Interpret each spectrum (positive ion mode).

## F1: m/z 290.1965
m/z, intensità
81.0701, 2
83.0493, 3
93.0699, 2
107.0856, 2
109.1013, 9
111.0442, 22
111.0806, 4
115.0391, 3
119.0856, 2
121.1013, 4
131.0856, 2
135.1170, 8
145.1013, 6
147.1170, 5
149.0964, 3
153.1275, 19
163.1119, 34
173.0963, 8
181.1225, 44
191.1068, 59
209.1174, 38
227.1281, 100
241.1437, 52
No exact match. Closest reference: 4-Oxododecanedioic acid, O=C(O)CCCCCCCC(=O)CCC(=O)O ([M+NH4]+ 262.1649), shifted by +28.0313 (+C2H4). Likely C14H24O5, observed as [M+NH4]+. Treat the relationship as a lead only. RT 9.0 min.
Peak formulas, by exact mass: 83.0493 C5H7O+ | 93.0699 C7H9+ | 107.0856 C8H11+ | 109.1013 C8H13+ | 111.0442 C6H7O2+ | 111.0806 C7H11O+ | 119.0856 C9H11+ | 121.1013 C9H13+ | 135.1170 C10H15+ | 145.1013 C11H13+ | 147.1170 C11H15+ | 149.0964 C10H13O+ | 153.1275 C10H17O+ | 163.1119 C11H15O+ | 173.0963 C12H13O+ | 181.1225 C11H17O2+ | 191.1068 C12H15O2+ (loss of C2H13NO3) | 209.1174 C12H17O3+ (loss of C2H11NO2) | 227.1281 C12H19O4+ (loss of C2H9NO)

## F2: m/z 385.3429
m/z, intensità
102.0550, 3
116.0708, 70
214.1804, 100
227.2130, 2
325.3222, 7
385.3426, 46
C22H45N2O3+; most likely C22H44N2O3 as [M+H]+. No structure assigned. RT 9.1 min.
Peak formulas, by exact mass: 116.0708 C5H10NO2+ | 214.1804 C12H24NO2+ | 325.3222 C20H41N2O+ (loss of C2H4O2) | 385.3426 precursor

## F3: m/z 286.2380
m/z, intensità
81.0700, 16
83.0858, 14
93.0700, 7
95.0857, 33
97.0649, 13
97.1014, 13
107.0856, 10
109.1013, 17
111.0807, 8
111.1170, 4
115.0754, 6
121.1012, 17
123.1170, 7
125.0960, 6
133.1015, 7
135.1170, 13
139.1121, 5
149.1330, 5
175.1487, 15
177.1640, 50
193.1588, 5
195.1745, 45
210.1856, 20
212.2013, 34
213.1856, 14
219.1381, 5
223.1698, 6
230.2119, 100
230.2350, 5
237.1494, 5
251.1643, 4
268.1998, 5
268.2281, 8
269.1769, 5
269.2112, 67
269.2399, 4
The ion is C16H32NO3+. RT 9.1 min.
Peak formulas, by exact mass: 81.0700 C6H9+ | 83.0858 C6H11+ | 93.0700 C7H9+ | 95.0857 C7H11+ | 97.0649 C6H9O+ | 97.1014 C7H13+ | 107.0856 C8H11+ | 109.1013 C8H13+ | 111.0807 C7H11O+ | 115.0754 C6H11O2+ | 121.1012 C9H13+ | 123.1170 C9H15+ | 125.0960 C8H13O+ | 133.1015 C10H13+ | 135.1170 C10H15+ | 139.1121 C9H15O+ | 149.1330 C11H17+ | 175.1487 C13H19+ | 177.1640 C13H21+ | 193.1588 C13H21O+ (loss of C3H11NO2) | 195.1745 C13H23O+ (loss of C3H9NO2) | 210.1856 C13H24NO+ (loss of C3H8O2) | 212.2013 C13H26NO+ (loss of C3H6O2) | 213.1856 C13H25O2+ (loss of C3H7NO) | 223.1698 C14H23O2+ (loss of C2H9NO) | 230.2119 C13H28NO2+ (loss of C3H4O) | 268.2281 C16H30NO2+ (loss of H2O) | 269.2112 C16H29O3+ (loss of NH3)

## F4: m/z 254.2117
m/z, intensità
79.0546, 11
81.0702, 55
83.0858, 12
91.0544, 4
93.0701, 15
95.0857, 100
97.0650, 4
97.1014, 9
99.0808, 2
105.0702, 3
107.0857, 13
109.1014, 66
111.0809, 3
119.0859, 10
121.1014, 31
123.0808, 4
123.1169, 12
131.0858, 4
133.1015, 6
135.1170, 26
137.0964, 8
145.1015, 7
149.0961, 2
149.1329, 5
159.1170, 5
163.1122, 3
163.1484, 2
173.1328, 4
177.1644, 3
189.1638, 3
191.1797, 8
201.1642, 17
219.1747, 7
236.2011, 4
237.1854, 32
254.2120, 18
The ion is C15H28NO2+. RT 9.1 min.
Peak formulas, by exact mass: 79.0546 C6H7+ | 81.0702 C6H9+ | 83.0858 C6H11+ | 91.0544 C7H7+ | 93.0701 C7H9+ | 95.0857 C7H11+ | 97.0650 C6H9O+ | 97.1014 C7H13+ | 107.0857 C8H11+ | 109.1014 C8H13+ | 119.0859 C9H11+ | 121.1014 C9H13+ | 123.1169 C9H15+ | 131.0858 C10H11+ | 133.1015 C10H13+ | 135.1170 C10H15+ | 137.0964 C9H13O+ | 149.1329 C11H17+ | 159.1170 C12H15+ (loss of C3H13NO2) | 173.1328 C13H17+ (loss of C2H11NO2) | 191.1797 C14H23+ (loss of CH5NO2) | 201.1642 C15H21+ (loss of 2 H2O + NH3) | 219.1747 C15H23O+ (loss of H2O + NH3) | 237.1854 C15H25O2+ (loss of NH3) | 254.2120 precursor

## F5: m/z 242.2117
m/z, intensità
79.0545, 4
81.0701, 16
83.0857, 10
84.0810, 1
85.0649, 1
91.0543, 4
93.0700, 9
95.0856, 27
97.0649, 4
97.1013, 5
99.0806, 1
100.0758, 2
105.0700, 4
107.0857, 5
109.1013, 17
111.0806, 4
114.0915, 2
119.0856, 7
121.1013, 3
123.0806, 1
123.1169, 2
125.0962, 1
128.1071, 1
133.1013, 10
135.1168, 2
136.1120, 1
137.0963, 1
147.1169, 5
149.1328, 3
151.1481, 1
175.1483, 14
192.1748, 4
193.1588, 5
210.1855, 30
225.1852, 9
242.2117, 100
The ion is C14H28NO2+. RT 9.2 min.
Peak formulas, by exact mass: 79.0545 C6H7+ | 81.0701 C6H9+ | 83.0857 C6H11+ | 84.0810 C5H10N+ | 85.0649 C5H9O+ | 91.0543 C7H7+ | 93.0700 C7H9+ | 95.0856 C7H11+ | 97.0649 C6H9O+ | 97.1013 C7H13+ | 100.0758 C5H10NO+ | 105.0700 C8H9+ | 107.0857 C8H11+ | 109.1013 C8H13+ | 111.0806 C7H11O+ | 114.0915 C6H12NO+ | 119.0856 C9H11+ | 121.1013 C9H13+ | 123.1169 C9H15+ | 125.0962 C8H13O+ | 133.1013 C10H13+ | 147.1169 C11H15+ (loss of C3H13NO2) | 149.1328 C11H17+ (loss of C3H11NO2) | 175.1483 C13H19+ (loss of CH9NO2) | 192.1748 C13H22N+ (loss of CH6O2) | 193.1588 C13H21O+ (loss of CH7NO) | 210.1855 C13H24NO+ (loss of CH4O) | 225.1852 C14H25O2+ (loss of NH3) | 242.2117 precursor

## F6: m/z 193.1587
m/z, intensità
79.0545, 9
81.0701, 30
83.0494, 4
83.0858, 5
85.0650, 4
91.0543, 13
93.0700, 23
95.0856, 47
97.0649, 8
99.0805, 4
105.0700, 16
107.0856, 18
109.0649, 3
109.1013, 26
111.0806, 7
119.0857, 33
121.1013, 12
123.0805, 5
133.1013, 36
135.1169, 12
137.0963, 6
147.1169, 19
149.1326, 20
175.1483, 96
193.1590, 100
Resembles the [M+H-H2O]+ spectrum of FA 14:1 (m/z 209.1900); the precursor differs by -CH4. Ion formula C13H21O+. The formula is firmer than the structure. RT 9.2 min.
Peak formulas, by exact mass: 79.0545 C6H7+ | 81.0701 C6H9+ | 83.0494 C5H7O+ | 83.0858 C6H11+ | 85.0650 C5H9O+ | 91.0543 C7H7+ | 93.0700 C7H9+ | 95.0856 C7H11+ (loss of C6H10O) | 97.0649 C6H9O+ (loss of C7H12) | 99.0805 C6H11O+ (loss of C7H10) | 105.0700 C8H9+ (loss of C5H12O) | 107.0856 C8H11+ (loss of C5H10O) | 109.0649 C7H9O+ (loss of C6H12) | 109.1013 C8H13+ (loss of C5H8O) | 111.0806 C7H11O+ (loss of C6H10) | 119.0857 C9H11+ (loss of C4H10O) | 121.1013 C9H13+ (loss of C4H8O) | 123.0805 C8H11O+ (loss of C5H10) | 133.1013 C10H13+ (loss of C3H8O) | 135.1169 C10H15+ (loss of C3H6O) | 137.0963 C9H13O+ (loss of C4H8) | 147.1169 C11H15+ (loss of C2H6O) | 149.1326 C11H17+ (loss of C2H4O) | 175.1483 C13H19+ (loss of H2O) | 193.1590 precursor

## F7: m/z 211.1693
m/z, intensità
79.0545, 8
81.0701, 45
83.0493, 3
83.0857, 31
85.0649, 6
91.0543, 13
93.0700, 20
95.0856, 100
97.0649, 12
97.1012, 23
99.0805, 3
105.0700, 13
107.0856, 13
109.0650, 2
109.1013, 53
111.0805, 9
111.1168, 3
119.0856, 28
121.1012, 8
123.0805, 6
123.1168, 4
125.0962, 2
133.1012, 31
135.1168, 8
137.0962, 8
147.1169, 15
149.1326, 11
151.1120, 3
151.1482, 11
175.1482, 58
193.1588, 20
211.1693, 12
Level 3: related to the [M+H-H2O]+ ion of 3-hydroxylauric acid, CCCCCCCCCC(O)CC(=O)O, with +C (+12.0000 Da). Ion formula C13H23O2+. The link is tentative. RT 9.2 min.
Peak formulas, by exact mass: 79.0545 C6H7+ | 81.0701 C6H9+ | 83.0493 C5H7O+ | 83.0857 C6H11+ | 85.0649 C5H9O+ | 91.0543 C7H7+ | 93.0700 C7H9+ | 95.0856 C7H11+ | 97.0649 C6H9O+ | 97.1012 C7H13+ | 99.0805 C6H11O+ | 105.0700 C8H9+ | 107.0856 C8H11+ | 109.0650 C7H9O+ | 109.1013 C8H13+ | 111.0805 C7H11O+ | 111.1168 C8H15+ | 121.1012 C9H13+ (loss of C4H10O2) | 123.0805 C8H11O+ (loss of C5H12O) | 123.1168 C9H15+ (loss of C4H8O2) | 125.0962 C8H13O+ (loss of C5H10O) | 133.1012 C10H13+ (loss of C3H10O2) | 135.1168 C10H15+ (loss of C3H8O2) | 137.0962 C9H13O+ (loss of C4H10O) | 147.1169 C11H15+ (loss of C2H8O2) | 149.1326 C11H17+ (loss of C2H6O2) | 151.1120 C10H15O+ (loss of C3H8O) | 151.1482 C11H19+ (loss of C2H4O2) | 175.1482 C13H19+ (loss of 2 H2O) | 193.1588 C13H21O+ (loss of H2O) | 211.1693 precursor

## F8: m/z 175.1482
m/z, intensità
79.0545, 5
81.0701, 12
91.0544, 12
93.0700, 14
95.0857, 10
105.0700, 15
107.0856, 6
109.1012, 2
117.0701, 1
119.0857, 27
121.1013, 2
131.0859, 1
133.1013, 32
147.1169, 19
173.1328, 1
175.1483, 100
The ion is C13H19+. RT 9.2 min.
Peak formulas, by exact mass: 79.0545 C6H7+ (loss of C7H12) | 81.0701 C6H9+ (loss of C7H10) | 91.0544 C7H7+ (loss of C6H12) | 93.0700 C7H9+ (loss of C6H10) | 95.0857 C7H11+ (loss of C6H8) | 105.0700 C8H9+ (loss of C5H10) | 107.0856 C8H11+ (loss of C5H8) | 109.1012 C8H13+ (loss of C5H6) | 119.0857 C9H11+ (loss of C4H8) | 121.1013 C9H13+ (loss of C4H6) | 133.1013 C10H13+ (loss of C3H6) | 147.1169 C11H15+ (loss of C2H4) | 175.1483 precursor

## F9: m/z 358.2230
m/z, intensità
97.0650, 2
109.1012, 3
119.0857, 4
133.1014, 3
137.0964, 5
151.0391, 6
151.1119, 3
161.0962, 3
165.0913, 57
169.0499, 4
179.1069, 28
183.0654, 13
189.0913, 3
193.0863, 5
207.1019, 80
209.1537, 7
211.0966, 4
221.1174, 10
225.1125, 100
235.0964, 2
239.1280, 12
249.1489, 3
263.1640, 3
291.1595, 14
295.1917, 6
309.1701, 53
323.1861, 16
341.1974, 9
C18H32NO6+; most likely C18H28O6 as [M+NH4]+. No structure assigned. RT 9.2 min.
Peak formulas, by exact mass: 119.0857 C9H11+ | 137.0964 C9H13O+ | 151.0391 C8H7O3+ | 165.0913 C10H13O2+ | 179.1069 C11H15O2+ | 183.0654 C9H11O4+ | 193.0863 C11H13O3+ | 209.1537 C13H21O2+ | 225.1125 C12H17O4+ | 239.1280 C13H19O4+ | 291.1595 C17H23O4+ (loss of CH9NO2) | 295.1917 C17H27O4+ (loss of CH5NO2) | 309.1701 C17H25O5+ (loss of CH7NO) | 323.1861 C18H27O5+ (loss of H2O + NH3) | 341.1974 C18H29O6+ (loss of NH3)

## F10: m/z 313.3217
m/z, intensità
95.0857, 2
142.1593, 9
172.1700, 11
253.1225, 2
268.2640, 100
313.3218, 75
C19H41N2O+; most likely C19H40N2O as [M+H]+. No structure assigned. RT 9.3 min.
Candidates for C19H40N2O [M+H]+, with the chance of each: 0.30 N-[3-(dimethylamino)propyl]tetradecanamide, CCCCCCCCCCCCCC(=O)NCCCN(C)C | 0.03 CCCCCCCCNCCC(=O)NCCCCCCCC (in silico) | 0.67 none of these
Peak formulas, by exact mass: 142.1593 C9H20N+ | 172.1700 C10H22NO+ | 268.2640 C17H34NO+ (loss of C2H7N) | 313.3218 precursor

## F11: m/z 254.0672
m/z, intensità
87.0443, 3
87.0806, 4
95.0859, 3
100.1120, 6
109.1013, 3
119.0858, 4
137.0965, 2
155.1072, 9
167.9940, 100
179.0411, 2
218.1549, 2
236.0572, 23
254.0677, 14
C12H16NOS2+; most likely C12H15NOS2 as [M+H]+. No structure assigned. Class: Benzothiazoles. RT 9.3 min.
Peak formulas, by exact mass: 167.9940 C7H6NS2+ (loss of C5H10O) | 236.0572 C12H14NS2+ (loss of H2O) | 254.0677 precursor

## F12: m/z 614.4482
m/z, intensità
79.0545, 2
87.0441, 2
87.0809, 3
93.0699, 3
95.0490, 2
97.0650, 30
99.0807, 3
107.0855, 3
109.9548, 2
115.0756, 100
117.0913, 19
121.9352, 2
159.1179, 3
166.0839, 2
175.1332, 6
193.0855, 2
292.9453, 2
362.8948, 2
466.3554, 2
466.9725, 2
C30H64NO11+; most likely C30H60O11 as [M+NH4]+. No structure assigned. RT 9.3 min.
Candidates for C30H60O11 [M+NH4]+, with the chance of each: 0.14 CC(O)COC(C)COC(C)COC(C)COC(C)COC(C)COC(C)COC(C)COC(C)COCC1CO1 (in silico) | 0.03 CC(CO)OCC(C)OCC(C)OCC(C)OCC(C)OCC(C)OCC(C)OCC(C)OCC(C)OCC1CO1 (in silico) | 0.83 none of these
Peak formulas, by exact mass: 97.0650 C6H9O+ | 115.0756 C6H11O2+ | 117.0913 C6H13O2+ | 175.1332 C9H19O3+

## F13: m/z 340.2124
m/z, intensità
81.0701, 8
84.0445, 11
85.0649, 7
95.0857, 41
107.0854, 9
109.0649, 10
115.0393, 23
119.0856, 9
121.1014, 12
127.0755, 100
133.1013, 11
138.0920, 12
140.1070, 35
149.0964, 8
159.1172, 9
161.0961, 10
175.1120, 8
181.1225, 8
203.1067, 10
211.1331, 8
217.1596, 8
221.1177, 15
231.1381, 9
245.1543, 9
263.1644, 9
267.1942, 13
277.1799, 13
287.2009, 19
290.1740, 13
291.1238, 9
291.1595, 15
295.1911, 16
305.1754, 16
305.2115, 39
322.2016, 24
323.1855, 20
The ion is C18H30NO5+. RT 9.3 min.
Peak formulas, by exact mass: 81.0701 C6H9+ | 84.0445 C4H6NO+ | 85.0649 C5H9O+ | 95.0857 C7H11+ | 107.0854 C8H11+ | 109.0649 C7H9O+ | 115.0393 C5H7O3+ | 119.0856 C9H11+ | 121.1014 C9H13+ | 127.0755 C7H11O2+ | 133.1013 C10H13+ | 138.0920 C8H12NO+ | 140.1070 C8H14NO+ | 149.0964 C10H13O+ | 159.1172 C12H15+ | 161.0961 C11H13O+ | 175.1120 C12H15O+ | 181.1225 C11H17O2+ | 211.1331 C12H19O3+ | 217.1596 C15H21O+ | 221.1177 C13H17O3+ | 231.1381 C15H19O2+ | 245.1543 C16H21O2+ (loss of C2H9NO3) | 263.1644 C16H23O3+ (loss of C2H7NO2) | 277.1799 C17H25O3+ (loss of CH5NO2) | 291.1595 C17H23O4+ (loss of CH7NO) | 295.1911 C17H27O4+ (loss of CH3NO) | 305.1754 C18H25O4+ (loss of H2O + NH3) | 322.2016 C18H28NO4+ (loss of H2O) | 323.1855 C18H27O5+ (loss of NH3)

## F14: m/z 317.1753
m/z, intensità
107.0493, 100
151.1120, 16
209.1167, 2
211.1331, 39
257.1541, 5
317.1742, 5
C19H25O4+; most likely C19H24O4 as [M+H]+. No structure assigned. RT 9.3 min.
Peak formulas, by exact mass: 107.0493 C7H7O+ | 151.1120 C10H15O+ | 211.1331 C12H19O3+ | 257.1541 C17H21O2+ (loss of C2H4O2) | 317.1742 precursor

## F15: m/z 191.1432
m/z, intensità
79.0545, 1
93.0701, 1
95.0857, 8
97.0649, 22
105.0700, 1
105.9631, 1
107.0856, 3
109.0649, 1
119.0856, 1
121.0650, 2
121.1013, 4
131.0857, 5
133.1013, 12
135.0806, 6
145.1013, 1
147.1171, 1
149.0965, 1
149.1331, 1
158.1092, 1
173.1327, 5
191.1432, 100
The ion is C13H19O+. RT 9.3 min.
Peak formulas, by exact mass: 95.0857 C7H11+ (loss of C6H8O) | 97.0649 C6H9O+ (loss of C7H10) | 105.0700 C8H9+ (loss of C5H10O) | 107.0856 C8H11+ (loss of C5H8O) | 109.0649 C7H9O+ (loss of C6H10) | 119.0856 C9H11+ (loss of C4H8O) | 121.0650 C8H9O+ (loss of C5H10) | 121.1013 C9H13+ (loss of C4H6O) | 131.0857 C10H11+ (loss of C3H8O) | 133.1013 C10H13+ (loss of C3H6O) | 135.0806 C9H11O+ (loss of C4H8) | 145.1013 C11H13+ (loss of C2H6O) | 147.1171 C11H15+ (loss of C2H4O) | 149.0965 C10H13O+ (loss of C3H6) | 149.1331 C11H17+ (loss of C2H2O) | 173.1327 C13H17+ (loss of H2O) | 191.1432 precursor

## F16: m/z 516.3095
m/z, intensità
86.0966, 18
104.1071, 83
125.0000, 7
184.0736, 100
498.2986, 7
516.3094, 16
Level 3: LPC 18:4 | C26H46NO7P | [M+H]+. RT 9.3 min.
Peak formulas, by exact mass: 86.0966 C5H12N+ | 104.1071 C5H14NO+ | 125.0000 C2H6O4P+ | 184.0736 C5H15NO4P+ | 498.2986 C26H45NO6P+ (loss of H2O) | 516.3094 precursor

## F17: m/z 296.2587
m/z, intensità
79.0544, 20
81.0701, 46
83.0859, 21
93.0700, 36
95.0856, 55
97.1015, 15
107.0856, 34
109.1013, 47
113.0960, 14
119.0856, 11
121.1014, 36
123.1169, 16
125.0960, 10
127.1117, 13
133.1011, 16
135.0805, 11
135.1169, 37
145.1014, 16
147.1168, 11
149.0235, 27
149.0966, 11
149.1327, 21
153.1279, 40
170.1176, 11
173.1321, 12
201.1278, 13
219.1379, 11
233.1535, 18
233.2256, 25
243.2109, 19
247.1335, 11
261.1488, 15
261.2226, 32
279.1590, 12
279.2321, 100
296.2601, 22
The ion is C18H34NO2+. RT 9.4 min.
Peak formulas, by exact mass: 79.0544 C6H7+ | 81.0701 C6H9+ | 83.0859 C6H11+ | 93.0700 C7H9+ | 95.0856 C7H11+ | 97.1015 C7H13+ | 107.0856 C8H11+ | 109.1013 C8H13+ | 113.0960 C7H13O+ | 119.0856 C9H11+ | 121.1014 C9H13+ | 123.1169 C9H15+ | 125.0960 C8H13O+ | 127.1117 C8H15O+ | 133.1011 C10H13+ | 135.0805 C9H11O+ | 135.1169 C10H15+ | 145.1014 C11H13+ | 147.1168 C11H15+ | 149.0966 C10H13O+ | 149.1327 C11H17+ | 153.1279 C10H17O+ | 170.1176 C9H16NO2+ | 243.2109 C18H27+ (loss of 2 H2O + NH3) | 261.2226 C18H29O+ (loss of H2O + NH3) | 279.2321 C18H31O2+ (loss of NH3) | 296.2601 precursor

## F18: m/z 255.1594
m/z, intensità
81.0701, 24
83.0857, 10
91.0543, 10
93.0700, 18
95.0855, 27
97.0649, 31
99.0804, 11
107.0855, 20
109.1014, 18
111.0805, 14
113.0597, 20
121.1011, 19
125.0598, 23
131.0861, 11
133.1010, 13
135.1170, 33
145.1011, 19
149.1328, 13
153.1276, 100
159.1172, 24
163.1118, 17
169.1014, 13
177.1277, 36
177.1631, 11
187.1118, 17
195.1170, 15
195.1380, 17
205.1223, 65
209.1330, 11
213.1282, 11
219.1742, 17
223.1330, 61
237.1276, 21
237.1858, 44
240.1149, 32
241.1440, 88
The ion is C14H23O4+. RT 9.4 min.
Peak formulas, by exact mass: 81.0701 C6H9+ | 83.0857 C6H11+ | 91.0543 C7H7+ | 93.0700 C7H9+ | 95.0855 C7H11+ | 97.0649 C6H9O+ | 99.0804 C6H11O+ | 107.0855 C8H11+ | 109.1014 C8H13+ | 111.0805 C7H11O+ | 113.0597 C6H9O2+ | 121.1011 C9H13+ | 125.0598 C7H9O2+ | 131.0861 C10H11+ | 133.1010 C10H13+ | 135.1170 C10H15+ | 145.1011 C11H13+ | 149.1328 C11H17+ | 153.1276 C10H17O+ | 159.1172 C12H15+ (loss of C2H8O4) | 163.1118 C11H15O+ (loss of C3H8O3) | 169.1014 C13H13+ (loss of CH10O4) | 177.1277 C12H17O+ (loss of C2H6O3) | 187.1118 C13H15O+ (loss of CH8O3) | 195.1380 C12H19O2+ (loss of C2H4O2) | 205.1223 C13H17O2+ (loss of CH6O2) | 223.1330 C13H19O3+ (loss of CH4O) | 241.1440 C13H21O4+ (loss of CH2)

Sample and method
Source given for the study: Ocean Environmental Samples
Acquired on: Q Exactive
Method: Q Exactive
Data set: 220420 EcoHABMBARI0421 EnvMetabOrbi
